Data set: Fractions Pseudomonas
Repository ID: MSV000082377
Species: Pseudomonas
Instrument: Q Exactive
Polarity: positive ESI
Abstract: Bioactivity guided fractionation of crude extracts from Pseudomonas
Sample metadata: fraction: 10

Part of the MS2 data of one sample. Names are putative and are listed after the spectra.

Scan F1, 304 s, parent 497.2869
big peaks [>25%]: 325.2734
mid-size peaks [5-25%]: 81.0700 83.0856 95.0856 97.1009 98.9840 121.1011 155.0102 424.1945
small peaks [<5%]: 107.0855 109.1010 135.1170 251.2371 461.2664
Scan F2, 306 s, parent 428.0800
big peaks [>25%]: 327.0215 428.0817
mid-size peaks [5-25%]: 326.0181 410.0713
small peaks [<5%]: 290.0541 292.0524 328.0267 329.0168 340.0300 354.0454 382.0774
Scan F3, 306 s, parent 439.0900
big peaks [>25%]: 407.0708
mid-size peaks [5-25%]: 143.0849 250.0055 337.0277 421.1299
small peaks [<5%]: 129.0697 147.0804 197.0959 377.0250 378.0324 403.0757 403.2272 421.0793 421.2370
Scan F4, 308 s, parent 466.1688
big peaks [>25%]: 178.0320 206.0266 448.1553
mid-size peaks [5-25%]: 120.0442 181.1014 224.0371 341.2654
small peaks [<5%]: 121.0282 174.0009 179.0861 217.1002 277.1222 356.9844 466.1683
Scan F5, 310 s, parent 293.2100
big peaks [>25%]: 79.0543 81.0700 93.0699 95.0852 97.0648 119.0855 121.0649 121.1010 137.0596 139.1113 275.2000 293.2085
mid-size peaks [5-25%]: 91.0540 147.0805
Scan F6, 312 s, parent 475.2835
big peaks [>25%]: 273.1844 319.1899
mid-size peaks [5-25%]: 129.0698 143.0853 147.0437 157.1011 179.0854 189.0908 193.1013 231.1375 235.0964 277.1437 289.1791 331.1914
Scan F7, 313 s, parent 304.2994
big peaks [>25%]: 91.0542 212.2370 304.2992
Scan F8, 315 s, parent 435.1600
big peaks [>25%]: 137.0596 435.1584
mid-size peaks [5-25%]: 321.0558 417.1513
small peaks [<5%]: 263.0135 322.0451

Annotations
F1 (497.2869): Ion C23H46O9P+, likely [M+H]+ of C23H45O9P; structure open. Class: Glycerophospholipids. (p = 0.97).
Fragment ions: 461.2664: C23H42O7P+ | 325.2734: C20H37O3+ | 155.0102: C3H8O5P+ | 135.1170: C10H15+ | 121.1011: C9H13+ | 109.1010: C8H13+ | 98.9840: H4O4P+ | 97.1009: C7H13+ | 95.0856: C7H11+ | 83.0856: C6H11+ | 81.0700: C6H9+
F2 (428.0800): Unassigned.
F3 (439.0900): Unknown.
F4 (466.1688): Composition C26H28NO5S+; not identified further.
Fragment ions: 466.1683: precursor | 448.1553: C26H26NO4S+ | 224.0371: C10H10NO3S+ | 206.0266: C10H8NO2S+ | 181.1014: C14H13+ | 178.0320: C9H8NOS+ | 120.0442: C7H6NO+
F5 (293.2100): Composition C18H29O3+; not identified further. (p = 0.97).
Fragment ions: 293.2085: precursor | 275.2000: C18H27O2+ | 147.0805: C10H11O+ | 139.1113: C9H15O+ | 137.0596: C8H9O2+ | 121.1010: C9H13+ | 121.0649: C8H9O+ | 119.0855: C9H11+ | 97.0648: C6H9O+ | 95.0852: C7H11+ | 93.0699: C7H9+ | 91.0540: C7H7+ | 81.0700: C6H9+ | 79.0543: C6H7+
F6 (475.2835): Best ion formula, uncertain: C31H39O4+. Another ion of the same compound would help confirm this.
Fragment ions: 331.1914: C20H27O4+ | 319.1899: C19H27O4+ | 289.1791: C18H25O3+ | 277.1437: C16H21O4+ | 273.1844: C18H25O2+ | 235.0964: C13H15O4+ | 231.1375: C15H19O2+ | 193.1013: C15H13+ | 189.0908: C12H13O2+ | 179.0854: C14H11+ | 157.1011: C12H13+ | 147.0437: C9H7O2+ | 143.0853: C11H11+ | 129.0698: C10H9+
F7 (304.2994): Benzododecinium, CCCCCCCCCCCC[N+](C)(C)Cc1ccccc1 or a close isomer (C21H38N, [M]+). Class: Benzene and substituted derivatives. (p = 0.97).
Chance of each structure for C21H38N [M]+: Benzododecinium, CCCCCCCCCCCC[N+](C)(C)Cc1ccccc1: 0.97 | something else: 0.03
Fragment ions: 304.2992: precursor | 212.2370: C14H30N+ | 91.0542: C7H7+
F8 (435.1600): No confident match or formula.
